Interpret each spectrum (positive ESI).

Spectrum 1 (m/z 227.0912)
55.0181/211(C3H3O+)  81.0335/135(C5H5O+)  81.0700/104(C6H9+)  83.0128/142(C4H3O2+)  83.0492/153(C5H7O+)  97.0285/183(C5H5O2+)  105.0699/139(C8H9+)  109.0284/377(C6H5O2+)  117.0697/129(C9H9+)  121.0648/77(C8H9O+)
125.0233/999(C6H5O3+)  127.0389/456(C6H7O3+)  127.0749/79(C7H11O2+)  143.0338/536(C6H7O4+)
Result: Likely formula C11H14O5 ([M+H]+, ion C11H15O5+). Observed at 70 s.
Structure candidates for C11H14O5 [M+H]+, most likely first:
- Massarilactone B, CC=CC1OC2=C(C(=O)OC2C)C(O)C1O, p=11%
- not listed, p=89%

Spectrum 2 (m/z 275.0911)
55.0545/213(C4H7+)  146.0362/214(C9H6O2+•)  149.0233/307(C8H5O3+)  155.0854/174(C12H11+)  165.0698/374(C13H9+)  183.0802/304(C13H11O+)  201.0181/875  202.0259/999(C11H6O4+•)  203.0338/259(C11H7O4+)  211.0753/449(C14H11O2+)
215.0336/206(C12H7O4+)  221.0594/296(C15H9O2+)  239.0700/176(C15H11O3+)  257.0806/579(C15H13O4+)
Result: Likely formula C15H14O5 ([M+H]+, ion C15H15O5+). Observed at 185 s.

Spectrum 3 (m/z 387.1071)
91.0543/892(C7H7+)  95.0493/591(C6H7O+)  103.0542/243(C8H7+)  105.0445/248  119.0490/118(C8H7O+)  123.0438/87(C7H7O2+)  131.0487/97(C9H7O+)  133.0283/99(C8H5O2+)  135.0437/229(C8H7O2+)  137.0596/99(C8H9O2+)
150.0670/92  265.0498/80(C16H9O4+)  283.0600/999(C16H11O5+)  311.0546/253(C17H11O6+)
Result: Likely formula C20H18O8 ([M+H]+, ion C20H19O8+). Observed at 227 s.

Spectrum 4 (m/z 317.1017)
140.0614/74  144.0567/155(C10H8O+•)  168.0567/171(C12H8O+•)  169.0643/175(C12H9O+)  170.0724/222(C12H10O+•)  172.0510/399(C11H8O2+•)  185.0594/65(C12H9O2+)  186.0681/67  187.0750/999(C12H11O2+)  197.0594/103(C13H9O2+)
198.0674/159(C13H10O2+•)  213.0550/94(C13H9O3+)  214.0614/165(C13H10O3+•)  215.0701/94(C13H11O3+)
Result: Likely formula C17H16O6 ([M+H]+, ion C17H17O6+). Observed at 235 s.
Structure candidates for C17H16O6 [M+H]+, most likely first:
- COc1cc(O)c2c(O)c3c(cc2c1)CC(CC(C)=O)OC3=O, p=17%
- COC(=O)CC1Cc2cc3cc(OC)ccc3c(O)c2C(=O)O1 (in silico), p=6%
- not listed, p=77%

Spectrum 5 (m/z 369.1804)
55.0545/113(C4H7+)  108.0807/41(C7H10N+)  115.0542/79(C9H7+)  117.0572/58  118.0650/99(C8H8N+)  124.0393/150(C6H6NO2+)  130.0651/70(C9H8N+)  132.0443/198(C8H6NO+)  132.0807/395(C9H10N+)  142.0650/193(C10H8N+)
158.0599/77(C10H8NO+)  160.0755/999(C10H10NO+)  178.0861/42(C10H12NO2+)  187.0864/201(C11H11N2O+)
Result: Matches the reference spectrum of Mitraphylline. Formula C21H24N2O4, ion [M+H]+, structure COC(=O)C1=COC(C)C2CN3CCC4(C(=O)Nc5ccccc54)C3CC12. (Organoheterocyclic compounds > Indolizidines). Observed at 238 s.

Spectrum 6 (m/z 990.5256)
71.0492/541(C4H7O+)  85.0284/831(C4H5O2+)  95.0856/312(C7H11+)  173.1320/454(C13H17+)  175.1475/394(C13H19+)  187.1479/788(C14H19+)  189.1635/594(C14H21+)  201.1641/999(C15H21+)  203.1790/405(C15H23+)  213.1637/310(C16H21+)
219.1744/342(C15H23O+)  407.3308/679(C29H43O+)  435.3260/579(C30H43O2+)  453.3377/348(C33H43N+•)
Result: Ion formula C48H80NO20+; adduct and structure open. Observed at 267 s.

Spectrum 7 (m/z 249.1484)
93.0700/114(C7H9+)  97.0648/120(C6H9O+)  111.0804/999(C7H11O+)  119.0855/113(C9H11+)  123.0803/176(C8H11O+)  131.0856/187(C10H11+)  157.1012/110(C12H13+)  159.1167/112(C12H15+)  177.0911/126(C11H13O2+)  177.1272/380(C12H17O+)
185.1323/244(C14H17+)  203.1428/122(C14H19O+)  231.1380/160(C15H19O2+)  249.1482/158(C15H21O3+ precursor)
Result: Likely formula C15H20O3 ([M+H]+, ion C15H21O3+). Likely class: Prenol lipids. Observed at 279 s.
Structure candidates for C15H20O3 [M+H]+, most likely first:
- Pterodonoic acid, C=C(C(=O)O)C1CCC2(C)CCC(=O)C(C)=C2C1, p=39%
- Rupestonic acid, C=C(C(=O)O)C1CCC(C)C2CC(=O)C(C)=C2C1, p=14%
- 2-oxoeremophila-1(10),11(13)-dien-12-oic acid, C=C(C(=O)O)C1CCC2=CC(=O)CC(C)C2(C)C1, p=3%
- not listed, p=44%

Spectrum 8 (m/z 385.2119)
56.0497/154(C3H6N+)  70.0652/238(C4H8N+)  110.0963/258(C7H12N+)  111.0997/114  132.0810/77(C9H10N+)  160.0756/999(C10H10NO+)  161.0790/801  215.1181/106(C13H15N2O+)  216.1210/166  226.1430/88(C12H20NO3+)
227.1469/95  268.1523/82  270.1682/337  354.1880/208
Result: Ion formula C22H29N2O4+; adduct and structure open. Observed at 337 s.

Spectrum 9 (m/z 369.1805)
67.0544/52  81.0697/41(C6H9+)  93.0697/38  105.0702/45(C8H9+)  107.0856/37  115.0544/97(C9H7+)  118.0650/62(C8H8N+)  119.0849/38  124.0391/132(C6H6NO2+)  132.0442/165(C8H6NO+)
132.0805/378(C9H10N+)  142.0649/203(C10H8N+)  160.0755/999(C10H10NO+)  187.0860/43(C11H11N2O+)
Result: [M+H]+ of Mitraphylline (C21H24N2O4); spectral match. O=C(OC)C1=COC(C)C2CN3CCC4(C(=O)Nc5ccccc54)C3CC12. Observed at 350 s.

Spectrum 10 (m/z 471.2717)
57.0702/98(C4H9+)  69.0699/52(C5H9+)  71.0854/84(C5H11+)  81.0699/51(C6H9+)  83.0856/35  85.1011/39  95.0856/97(C7H11+)  98.9842/41(H4O4P+)  109.1011/45(C8H13+)  155.0099/170(C3H8O5P+)
243.2314/38  299.2583/999(C18H35O3+)  299.2971/36  304.2433/30
Result: Lipid LPG 15:0 (C21H43O9P, [M+H]+); chains and positions are not fixed. Observed at 498 s.

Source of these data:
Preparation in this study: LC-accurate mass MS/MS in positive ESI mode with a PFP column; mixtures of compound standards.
Sample metadata: material: mixture of reference compounds (metabolites and exposome chemicals); method: positive ESI, PFP column; run type: standard
Data set: 2022 CASMI Contest - Raw Data
Repository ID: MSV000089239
